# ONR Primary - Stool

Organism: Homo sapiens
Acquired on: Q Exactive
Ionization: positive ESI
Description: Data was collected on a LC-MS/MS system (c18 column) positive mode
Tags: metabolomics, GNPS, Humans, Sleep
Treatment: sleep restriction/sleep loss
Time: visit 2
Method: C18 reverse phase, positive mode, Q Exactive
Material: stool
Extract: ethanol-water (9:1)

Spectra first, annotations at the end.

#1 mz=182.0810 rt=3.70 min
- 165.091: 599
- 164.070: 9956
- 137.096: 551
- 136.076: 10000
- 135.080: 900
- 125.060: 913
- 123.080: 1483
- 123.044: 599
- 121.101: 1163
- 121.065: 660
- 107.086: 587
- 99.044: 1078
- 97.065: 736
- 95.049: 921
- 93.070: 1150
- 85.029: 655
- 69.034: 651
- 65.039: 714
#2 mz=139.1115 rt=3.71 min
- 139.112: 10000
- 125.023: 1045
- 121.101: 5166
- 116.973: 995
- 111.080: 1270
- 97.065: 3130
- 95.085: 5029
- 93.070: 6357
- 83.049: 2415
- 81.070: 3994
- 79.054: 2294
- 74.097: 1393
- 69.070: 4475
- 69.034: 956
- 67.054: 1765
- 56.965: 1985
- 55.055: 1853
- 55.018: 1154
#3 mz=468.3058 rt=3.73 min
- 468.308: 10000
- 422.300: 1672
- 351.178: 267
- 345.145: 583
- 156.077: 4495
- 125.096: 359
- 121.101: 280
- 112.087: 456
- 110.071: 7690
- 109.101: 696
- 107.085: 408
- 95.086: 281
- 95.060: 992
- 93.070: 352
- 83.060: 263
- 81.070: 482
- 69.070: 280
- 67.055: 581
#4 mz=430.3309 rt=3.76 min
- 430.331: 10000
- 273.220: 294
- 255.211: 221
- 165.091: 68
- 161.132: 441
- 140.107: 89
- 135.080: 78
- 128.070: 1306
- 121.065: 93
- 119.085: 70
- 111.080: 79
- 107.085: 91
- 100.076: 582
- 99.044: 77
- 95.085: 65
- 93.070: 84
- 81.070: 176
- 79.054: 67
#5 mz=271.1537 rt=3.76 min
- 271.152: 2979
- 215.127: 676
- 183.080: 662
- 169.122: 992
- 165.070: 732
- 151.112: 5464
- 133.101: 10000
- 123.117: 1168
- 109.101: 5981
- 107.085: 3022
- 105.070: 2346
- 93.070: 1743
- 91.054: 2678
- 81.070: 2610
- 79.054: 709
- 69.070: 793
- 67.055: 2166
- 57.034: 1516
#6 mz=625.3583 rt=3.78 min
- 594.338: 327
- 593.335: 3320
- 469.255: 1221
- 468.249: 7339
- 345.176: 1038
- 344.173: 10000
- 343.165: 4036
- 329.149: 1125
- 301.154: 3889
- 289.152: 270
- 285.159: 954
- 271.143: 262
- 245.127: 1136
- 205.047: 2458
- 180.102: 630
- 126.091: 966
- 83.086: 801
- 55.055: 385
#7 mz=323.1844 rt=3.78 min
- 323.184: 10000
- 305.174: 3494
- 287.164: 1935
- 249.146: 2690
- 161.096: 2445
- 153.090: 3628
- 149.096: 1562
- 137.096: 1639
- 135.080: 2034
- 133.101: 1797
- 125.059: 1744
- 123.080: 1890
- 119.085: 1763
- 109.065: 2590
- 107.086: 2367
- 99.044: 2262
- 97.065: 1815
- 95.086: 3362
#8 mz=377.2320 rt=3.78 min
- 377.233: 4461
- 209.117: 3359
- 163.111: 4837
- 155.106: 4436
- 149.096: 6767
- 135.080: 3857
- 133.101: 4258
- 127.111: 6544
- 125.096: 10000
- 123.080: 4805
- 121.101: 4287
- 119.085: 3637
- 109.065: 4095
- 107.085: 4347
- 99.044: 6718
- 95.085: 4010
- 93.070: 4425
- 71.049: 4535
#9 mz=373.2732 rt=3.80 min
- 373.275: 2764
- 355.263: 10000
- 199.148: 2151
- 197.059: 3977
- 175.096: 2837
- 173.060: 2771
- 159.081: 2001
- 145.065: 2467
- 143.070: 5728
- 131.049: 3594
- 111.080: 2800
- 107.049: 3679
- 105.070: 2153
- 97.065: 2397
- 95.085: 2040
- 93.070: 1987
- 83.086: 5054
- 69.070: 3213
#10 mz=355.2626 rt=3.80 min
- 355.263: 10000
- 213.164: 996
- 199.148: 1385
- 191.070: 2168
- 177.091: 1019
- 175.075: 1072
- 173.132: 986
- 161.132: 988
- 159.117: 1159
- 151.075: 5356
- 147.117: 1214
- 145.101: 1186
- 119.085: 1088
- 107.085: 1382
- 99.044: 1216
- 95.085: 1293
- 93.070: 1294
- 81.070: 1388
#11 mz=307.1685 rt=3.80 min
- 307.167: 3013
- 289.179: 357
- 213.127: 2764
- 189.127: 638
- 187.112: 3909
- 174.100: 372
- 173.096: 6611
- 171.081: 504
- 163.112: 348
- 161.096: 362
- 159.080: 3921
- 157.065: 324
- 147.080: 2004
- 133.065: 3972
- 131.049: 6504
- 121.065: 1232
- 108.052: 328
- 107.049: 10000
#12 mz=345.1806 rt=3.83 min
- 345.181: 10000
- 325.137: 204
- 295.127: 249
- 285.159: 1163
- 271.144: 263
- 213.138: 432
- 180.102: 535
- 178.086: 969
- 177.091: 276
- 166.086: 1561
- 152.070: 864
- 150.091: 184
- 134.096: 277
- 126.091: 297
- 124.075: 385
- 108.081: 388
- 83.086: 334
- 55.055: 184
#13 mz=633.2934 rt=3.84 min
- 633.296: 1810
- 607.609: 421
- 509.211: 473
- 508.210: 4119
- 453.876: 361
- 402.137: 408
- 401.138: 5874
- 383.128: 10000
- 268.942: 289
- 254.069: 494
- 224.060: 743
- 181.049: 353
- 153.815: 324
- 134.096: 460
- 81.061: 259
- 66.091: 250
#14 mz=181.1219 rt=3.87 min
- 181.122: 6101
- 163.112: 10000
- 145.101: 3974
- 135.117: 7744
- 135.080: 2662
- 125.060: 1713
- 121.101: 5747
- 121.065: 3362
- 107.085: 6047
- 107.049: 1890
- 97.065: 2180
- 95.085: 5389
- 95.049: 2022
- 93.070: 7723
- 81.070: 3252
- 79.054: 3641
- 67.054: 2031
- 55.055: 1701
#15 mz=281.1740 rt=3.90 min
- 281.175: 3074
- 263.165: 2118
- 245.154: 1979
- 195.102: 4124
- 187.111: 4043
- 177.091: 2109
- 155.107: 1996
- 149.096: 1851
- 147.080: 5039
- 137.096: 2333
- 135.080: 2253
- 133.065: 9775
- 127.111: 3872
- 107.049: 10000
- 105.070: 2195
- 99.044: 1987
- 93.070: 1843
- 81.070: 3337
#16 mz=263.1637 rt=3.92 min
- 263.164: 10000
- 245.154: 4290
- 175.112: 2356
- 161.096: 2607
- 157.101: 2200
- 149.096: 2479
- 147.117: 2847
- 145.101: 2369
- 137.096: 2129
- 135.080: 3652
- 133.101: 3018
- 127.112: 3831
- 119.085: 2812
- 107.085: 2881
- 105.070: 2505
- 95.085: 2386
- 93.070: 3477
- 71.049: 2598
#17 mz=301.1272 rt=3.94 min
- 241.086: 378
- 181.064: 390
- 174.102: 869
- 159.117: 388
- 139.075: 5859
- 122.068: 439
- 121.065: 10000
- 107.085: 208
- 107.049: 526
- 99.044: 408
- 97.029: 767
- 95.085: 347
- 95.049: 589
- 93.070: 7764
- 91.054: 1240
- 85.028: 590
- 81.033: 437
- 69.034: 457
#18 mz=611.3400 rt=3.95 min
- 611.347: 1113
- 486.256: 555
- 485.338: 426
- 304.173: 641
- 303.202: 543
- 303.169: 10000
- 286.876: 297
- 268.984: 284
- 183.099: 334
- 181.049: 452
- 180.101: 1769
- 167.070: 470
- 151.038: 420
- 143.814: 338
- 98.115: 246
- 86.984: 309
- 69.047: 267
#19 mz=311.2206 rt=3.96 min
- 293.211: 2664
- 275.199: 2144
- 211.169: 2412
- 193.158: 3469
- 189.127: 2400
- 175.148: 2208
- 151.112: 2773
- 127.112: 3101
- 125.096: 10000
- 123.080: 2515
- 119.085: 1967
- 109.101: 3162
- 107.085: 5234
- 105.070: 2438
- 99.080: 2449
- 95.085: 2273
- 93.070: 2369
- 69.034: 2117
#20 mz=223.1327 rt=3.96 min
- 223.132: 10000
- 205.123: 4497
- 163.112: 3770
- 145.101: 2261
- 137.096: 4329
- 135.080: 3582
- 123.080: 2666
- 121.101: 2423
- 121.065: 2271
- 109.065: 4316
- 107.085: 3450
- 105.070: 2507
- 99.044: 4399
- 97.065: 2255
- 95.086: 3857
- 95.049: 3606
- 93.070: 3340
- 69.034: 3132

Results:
1 (182.0810): Likely formula C9H11NO3 ([M+H]+, ion C9H12NO3+). Confidence 0.91.
Assigned peaks: 164.070 C9H10NO2+ loss of H2O | 136.076 C8H10NO+ loss of CH2O2 | 125.060 C7H9O2+ loss of C2H3NO | 123.080 C8H11O+ loss of CHNO2 | 123.044 C7H7O2+ loss of C2H5NO | 121.065 C8H9O+ loss of CH3NO2 | 107.086 C8H11+ loss of CHNO3 | 99.044 C5H7O2+ loss of C4H5NO | 97.065 C6H9O+ loss of C3H3NO2 | 95.049 C6H7O+ loss of C3H5NO2 | 93.070 C7H9+ loss of C2H3NO3 | 85.029 C4H5O2+ loss of C5H7NO | 69.034 C4H5O+ loss of C5H7NO2 | 65.039 C5H5+ loss of C4H7NO3
2 (139.1115): Ion formula C9H15O+; adduct and structure open. Confidence 1.00.
Assigned peaks: 139.112 precursor | 121.101 C9H13+ loss of H2O | 111.080 C7H11O+ loss of C2H4 | 97.065 C6H9O+ loss of C3H6 | 95.085 C7H11+ loss of C2H4O | 93.070 C7H9+ loss of C2H6O | 83.049 C5H7O+ loss of C4H8 | 81.070 C6H9+ loss of C3H6O | 79.054 C6H7+ loss of C3H8O | 69.070 C5H9+ loss of C4H6O | 69.034 C4H5O+ loss of C5H10 | 67.054 C5H7+ loss of C4H8O | 55.055 C4H7+ loss of C5H8O | 55.018 C3H3O+ loss of C6H12
3 (468.3058): Likely formula C24H41N3O6 ([M+H]+, ion C24H42N3O6+).
Assigned peaks: 468.308 precursor | 422.300 C23H40N3O4+ loss of CH2O2 | 156.077 C6H10N3O2+ | 125.096 C8H13O+ | 112.087 C5H10N3+ | 110.071 C5H8N3+ | 109.101 C8H13+ | 107.085 C8H11+ | 95.060 C5H7N2+ | 93.070 C7H9+ | 81.070 C6H9+ | 67.055 C5H7+
4 (430.3309): Ion formula C27H44NO3+; adduct and structure open. Confidence 1.00.
Assigned peaks: 430.331 precursor | 255.211 C19H27+ loss of C8H17NO3 | 165.091 C10H13O2+ | 161.132 C12H17+ | 140.107 C8H14NO+ | 135.080 C9H11O+ | 128.070 C6H10NO2+ | 121.065 C8H9O+ | 119.085 C9H11+ | 111.080 C7H11O+ | 107.085 C8H11+ | 100.076 C5H10NO+ | 99.044 C5H7O2+ | 95.085 C7H11+ | 93.070 C7H9+ | 81.070 C6H9+ | 79.054 C6H7+
5 (271.1537): Ion formula C14H23O5+; adduct and structure open. Confidence 0.99.
Assigned peaks: 271.152 precursor | 215.127 C11H19O4+ loss of C3H4O | 183.080 C13H11O+ loss of CH12O4 | 169.122 C10H17O2+ loss of C4H6O3 | 151.112 C10H15O+ loss of C4H8O4 | 133.101 C10H13+ loss of C4H10O5 | 123.117 C9H15+ loss of C5H8O5 | 109.101 C8H13+ loss of C6H10O5 | 107.085 C8H11+ loss of C6H12O5 | 105.070 C8H9+ loss of C6H14O5 | 93.070 C7H9+ loss of C7H14O5 | 91.054 C7H7+ loss of C7H16O5 | 81.070 C6H9+ loss of C8H14O5 | 79.054 C6H7+ loss of C8H16O5 | 69.070 C5H9+ | 67.055 C5H7+ | 57.034 C3H5O+
6 (625.3583): Likely formula C34H48N4O7 ([M+H]+, ion C34H49N4O7+).
Assigned peaks: 469.255 C26H35N3O5+• | 468.249 C26H34N3O5+ loss of C8H15NO2 | 344.173 C19H24N2O4+• | 343.165 C19H23N2O4+ | 329.149 C18H21N2O4+ | 301.154 C17H21N2O3+ | 285.159 C17H21N2O2+ | 205.047 C9H7N3O3+• | 180.102 C10H14NO2+ | 126.091 C7H12NO+ | 83.086 C6H11+
7 (323.1844): Ion formula C18H27O5+; adduct and structure open.
Assigned peaks: 323.184 precursor | 305.174 C18H25O4+ loss of H2O | 287.164 C18H23O3+ loss of 2 H2O | 161.096 C11H13O+ loss of C7H14O4 | 153.090 C9H13O2+ loss of C9H14O3 | 149.096 C10H13O+ loss of C8H14O4 | 137.096 C9H13O+ loss of C9H14O4 | 135.080 C9H11O+ loss of C9H16O4 | 133.101 C10H13+ loss of C8H14O5 | 125.059 C7H9O2+ loss of C11H18O3 | 123.080 C8H11O+ | 119.085 C9H11+ | 109.065 C7H9O+ | 107.086 C8H11+ | 99.044 C5H7O2+ | 97.065 C6H9O+ | 95.086 C7H11+
8 (377.2320): Tentative composition C22H33O5+.
Assigned peaks: 377.233 precursor | 209.117 C12H17O3+ loss of C10H16O2 | 163.111 C11H15O+ | 155.106 C9H15O2+ | 149.096 C10H13O+ | 135.080 C9H11O+ | 133.101 C10H13+ | 127.111 C8H15O+ | 125.096 C8H13O+ | 123.080 C8H11O+ | 121.101 C9H13+ | 119.085 C9H11+ | 109.065 C7H9O+ | 107.085 C8H11+ | 99.044 C5H7O2+ | 95.085 C7H11+ | 93.070 C7H9+ | 71.049 C4H7O+
9 (373.2732): Ion formula C24H37O3+; adduct and structure open.
Assigned peaks: 373.275 precursor | 355.263 C24H35O2+ loss of H2O | 199.148 C15H19+ loss of C9H18O3 | 173.060 C11H9O2+ | 159.081 C11H11O+ | 145.065 C10H9O+ | 143.070 C7H11O3+ | 131.049 C9H7O+ | 111.080 C7H11O+ | 107.049 C7H7O+ | 105.070 C8H9+ | 97.065 C6H9O+ | 95.085 C7H11+ | 93.070 C7H9+ | 83.086 C6H11+ | 69.070 C5H9+
10 (355.2626): Ion formula C24H35O2+; adduct and structure open. Confidence 1.00.
Chance of each structure for C24H38O4 [M+H-2H2O]+: Apocholic acid, CC(CCC(=O)O)C1CCC2=C3CCC4CC(O)CCC4(C)C3CC(O)C21C 14% | CC(CCC(=O)O)C1CCC2C3CC(=O)C4CC(O)CCC4(C)C3CCC12C 7% | 3alpha,7beta-Dihydroxy-5beta-chol-22-en-24-oic Acid, CC(C=CC(=O)O)C1CCC2C3C(O)CC4CC(O)CCC4(C)C3CCC12C 7% | 3beta-Hydroxy-11-oxo-5beta-cholan-24-oic Acid, CC(CCC(=O)O)C1CCC2C3CCC4CC(O)CCC4(C)C3C(=O)CC12C 4% | none of these 68%
Assigned peaks: 355.263 precursor | 213.164 C16H21+ loss of C8H14O2 | 199.148 C15H19+ loss of C9H16O2 | 177.091 C11H13O2+ loss of C13H22 | 175.075 C11H11O2+ loss of C13H24 | 173.132 C13H17+ loss of C11H18O2 | 161.132 C12H17+ loss of C12H18O2 | 159.117 C12H15+ loss of C12H20O2 | 151.075 C9H11O2+ | 147.117 C11H15+ | 145.101 C11H13+ | 119.085 C9H11+ | 107.085 C8H11+ | 99.044 C5H7O2+ | 95.085 C7H11+ | 93.070 C7H9+ | 81.070 C6H9+
11 (307.1685): Ion formula C21H23O2+; adduct and structure open.
Assigned peaks: 307.167 precursor | 213.127 C15H17O+ loss of C6H6O | 189.127 C13H17O+ loss of C8H6O | 187.112 C13H15O+ loss of C8H8O | 173.096 C12H13O+ loss of C9H10O | 171.081 C12H11O+ loss of C9H12O | 159.080 C11H11O+ loss of C10H12O | 147.080 C10H11O+ loss of C11H12O | 133.065 C9H9O+ loss of C12H14O | 131.049 C9H7O+ loss of C12H16O | 121.065 C8H9O+ loss of C13H14O | 107.049 C7H7O+
12 (345.1806): Tentative composition C19H25N2O4+.
Assigned peaks: 345.181 precursor | 285.159 C17H21N2O2+ loss of C2H4O2 | 271.144 C16H19N2O2+ loss of C3H6O2 | 213.138 C14H17N2+ loss of C5H8O4 | 180.102 C10H14NO2+ loss of C9H11NO2 | 178.086 C10H12NO2+ loss of C9H13NO2 | 177.091 C11H13O2+ loss of C8H12N2O2 | 166.086 C9H12NO2+ loss of C10H13NO2 | 152.070 C8H10NO2+ loss of C11H15NO2 | 150.091 C9H12NO+ loss of C10H13NO3 | 134.096 C9H12N+ | 126.091 C7H12NO+ | 124.075 C7H10NO+ | 108.081 C7H10N+ | 83.086 C6H11+ | 55.055 C4H7+
13 (633.2934): Unassigned.
14 (181.1219): Formula only (level 4): C11H16O2, [M+H]+.
Assigned peaks: 181.122 precursor | 163.112 C11H15O+ loss of H2O | 145.101 C11H13+ loss of 2 H2O | 135.117 C10H15+ loss of CH2O2 | 135.080 C9H11O+ loss of C2H6O | 125.060 C7H9O2+ loss of C4H8 | 121.101 C9H13+ loss of C2H4O2 | 121.065 C8H9O+ loss of C3H8O | 107.085 C8H11+ loss of C3H6O2 | 107.049 C7H7O+ loss of C4H10O | 97.065 C6H9O+ loss of C5H8O | 95.085 C7H11+ loss of C4H6O2 | 95.049 C6H7O+ loss of C5H10O | 93.070 C7H9+ loss of C4H8O2 | 81.070 C6H9+ loss of C5H8O2 | 79.054 C6H7+ loss of C5H10O2 | 67.054 C5H7+ loss of C6H10O2 | 55.055 C4H7+ loss of C7H10O2
15 (281.1740): Ion formula C16H25O4+; adduct and structure open.
Assigned peaks: 281.175 precursor | 263.165 C16H23O3+ loss of H2O | 245.154 C16H21O2+ loss of 2 H2O | 195.102 C11H15O3+ loss of C5H10O | 187.111 C13H15O+ loss of C3H10O3 | 177.091 C11H13O2+ loss of C5H12O2 | 155.107 C9H15O2+ loss of C7H10O2 | 149.096 C10H13O+ loss of C6H12O3 | 147.080 C10H11O+ loss of C6H14O3 | 137.096 C9H13O+ loss of C7H12O3 | 135.080 C9H11O+ loss of C7H14O3 | 133.065 C9H9O+ loss of C7H16O3 | 127.111 C8H15O+ loss of C8H10O3 | 107.049 C7H7O+ loss of C9H18O3 | 105.070 C8H9+ loss of C8H16O4 | 99.044 C5H7O2+ loss of C11H18O2 | 93.070 C7H9+ loss of C9H16O4 | 81.070 C6H9+
16 (263.1637): Ion formula C16H23O3+; adduct and structure open. Co-elutes with 15, which gives this ion as a fragment: possibly formed in the source.
Assigned peaks: 263.164 precursor | 245.154 C16H21O2+ loss of H2O | 175.112 C12H15O+ loss of C4H8O2 | 161.096 C11H13O+ loss of C5H10O2 | 157.101 C12H13+ loss of C4H10O3 | 149.096 C10H13O+ loss of C6H10O2 | 147.117 C11H15+ loss of C5H8O3 | 145.101 C11H13+ loss of C5H10O3 | 137.096 C9H13O+ loss of C7H10O2 | 135.080 C9H11O+ loss of C7H12O2 | 133.101 C10H13+ loss of C6H10O3 | 127.112 C8H15O+ loss of C8H8O2 | 119.085 C9H11+ loss of C7H12O3 | 107.085 C8H11+ loss of C8H12O3 | 105.070 C8H9+ loss of C8H14O3 | 95.085 C7H11+ loss of C9H12O3 | 93.070 C7H9+ loss of C9H14O3 | 71.049 C4H7O+ loss of C12H16O2
17 (301.1272): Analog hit: 2-Acetyl-5-hydroxy-3-methylphenyl beta-D-glucopyranoside | CC(=O)c1c(C)cc(O)cc1OC1OC(CO)C(O)C(O)C1O | [M+H]+ | delta -27.9949 | -CO. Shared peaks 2, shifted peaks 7. That gives C14H20O7 ([M+H]+). The link is tentative.
Assigned peaks: 139.075 C8H11O2+ loss of C6H10O5 | 121.065 C8H9O+ loss of C6H12O6 | 107.049 C7H7O+ loss of C7H14O6 | 93.070 C7H9+ | 91.054 C7H7+ | 85.028 C4H5O2+
18 (611.3400): Not annotated.
19 (311.2206): Ion formula C18H31O4+; adduct and structure open.
Assigned peaks: 293.211 C18H29O3+ loss of H2O | 211.169 C13H23O2+ loss of C5H8O2 | 193.158 C13H21O+ loss of C5H10O3 | 175.148 C13H19+ loss of C5H12O4 | 151.112 C10H15O+ loss of C8H16O3 | 127.112 C8H15O+ loss of C10H16O3 | 125.096 C8H13O+ loss of C10H18O3 | 123.080 C8H11O+ loss of C10H20O3 | 119.085 C9H11+ loss of C9H20O4 | 109.101 C8H13+ | 107.085 C8H11+ | 105.070 C8H9+ | 99.080 C6H11O+ | 95.085 C7H11+ | 93.070 C7H9+ | 69.034 C4H5O+
20 (223.1327): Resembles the [M+H-2H2O]+ spectrum of Dihydroartemisinin (CC1CCC2C(C)C(O)OC3OC4(C)CCC1C32OO4, m/z 249.1485); the precursor differs by -C2H2. 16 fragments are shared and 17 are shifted. That gives C13H19O3+. Treat the relationship as a lead only.
Assigned peaks: 223.132 precursor | 205.123 C13H17O2+ loss of H2O | 163.112 C11H15O+ loss of C2H4O2 | 145.101 C11H13+ loss of C2H6O3 | 137.096 C9H13O+ loss of C4H6O2 | 135.080 C9H11O+ loss of C4H8O2 | 123.080 C8H11O+ loss of C5H8O2 | 121.101 C9H13+ loss of C4H6O3 | 121.065 C8H9O+ loss of C5H10O2 | 109.065 C7H9O+ loss of C6H10O2 | 107.085 C8H11+ loss of C5H8O3 | 105.070 C8H9+ loss of C5H10O3 | 99.044 C5H7O2+ loss of C8H12O | 97.065 C6H9O+ loss of C7H10O2 | 95.086 C7H11+ loss of C6H8O3 | 95.049 C6H7O+ loss of C7H12O2 | 93.070 C7H9+ loss of C6H10O3 | 69.034 C4H5O+ loss of C9H14O2
